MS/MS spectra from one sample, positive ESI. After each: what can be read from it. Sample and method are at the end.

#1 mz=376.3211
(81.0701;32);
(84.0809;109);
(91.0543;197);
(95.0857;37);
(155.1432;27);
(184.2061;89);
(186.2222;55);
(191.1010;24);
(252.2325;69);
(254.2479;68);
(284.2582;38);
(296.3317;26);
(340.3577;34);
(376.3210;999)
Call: Composition C24H42NO2+; not identified further. Confidence 0.99. Eluted at 10.5 min.
Assigned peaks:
376.3210: C24H42NO2+ precursor
284.2582: C17H34NO2+ (loss of C7H8)
254.2479: C16H32NO+
252.2325: C16H30NO+
186.2222: C12H28N+
184.2061: C12H26N+
155.1432: C10H19O+
95.0857: C7H11+
91.0543: C7H7+
84.0809: C5H10N+
81.0701: C6H9+

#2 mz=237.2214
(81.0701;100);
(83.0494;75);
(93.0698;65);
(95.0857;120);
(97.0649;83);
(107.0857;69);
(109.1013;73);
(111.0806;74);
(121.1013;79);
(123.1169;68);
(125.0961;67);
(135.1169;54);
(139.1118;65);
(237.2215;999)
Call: Composition C16H29O+; not identified further. Confidence 1.00. Eluted at 11.1 min.
Assigned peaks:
237.2215: C16H29O+ precursor
139.1118: C9H15O+ (loss of C7H14)
135.1169: C10H15+
125.0961: C8H13O+
123.1169: C9H15+
121.1013: C9H13+
111.0806: C7H11O+
109.1013: C8H13+
107.0857: C8H11+
97.0649: C6H9O+
95.0857: C7H11+
93.0698: C7H9+
83.0494: C5H7O+
81.0701: C6H9+

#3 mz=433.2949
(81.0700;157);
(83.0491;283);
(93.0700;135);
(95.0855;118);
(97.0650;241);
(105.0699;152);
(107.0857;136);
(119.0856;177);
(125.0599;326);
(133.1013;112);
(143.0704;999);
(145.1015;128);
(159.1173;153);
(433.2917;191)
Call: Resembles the [M+H]+ spectrum of testosterone 4-methylvalerate (CC(C)CCC(=O)OC1CCC2C3CCC4=CC(=O)CCC4(C)C3CCC12C, m/z 387.2894); the precursor differs by +CH2O2. (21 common, 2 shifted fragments) Formula C26H40O5, [M+H]+. The link is tentative. Eluted at 10.9 min.
Assigned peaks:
433.2917: C26H41O5+ precursor
159.1173: C12H15+
145.1015: C11H13+
143.0704: C7H11O3+
133.1013: C10H13+
125.0599: C7H9O2+
119.0856: C9H11+
107.0857: C8H11+
105.0699: C8H9+
97.0650: C6H9O+
95.0855: C7H11+
93.0700: C7H9+
83.0491: C5H7O+
81.0700: C6H9+

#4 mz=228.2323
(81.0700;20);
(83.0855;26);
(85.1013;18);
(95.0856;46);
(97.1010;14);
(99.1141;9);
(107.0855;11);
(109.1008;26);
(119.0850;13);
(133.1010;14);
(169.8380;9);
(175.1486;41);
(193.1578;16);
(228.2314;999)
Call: Composition C14H30NO+; not identified further. Confidence 0.95. Eluted at 11.0 min.
Assigned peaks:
228.2314: C14H30NO+ precursor
109.1008: C8H13+
107.0855: C8H11+
97.1010: C7H13+
95.0856: C7H11+
85.1013: C6H13+
83.0855: C6H11+
81.0700: C6H9+

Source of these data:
Source given for the study: environmental samples
Acquired on: Q Exactive
Preparation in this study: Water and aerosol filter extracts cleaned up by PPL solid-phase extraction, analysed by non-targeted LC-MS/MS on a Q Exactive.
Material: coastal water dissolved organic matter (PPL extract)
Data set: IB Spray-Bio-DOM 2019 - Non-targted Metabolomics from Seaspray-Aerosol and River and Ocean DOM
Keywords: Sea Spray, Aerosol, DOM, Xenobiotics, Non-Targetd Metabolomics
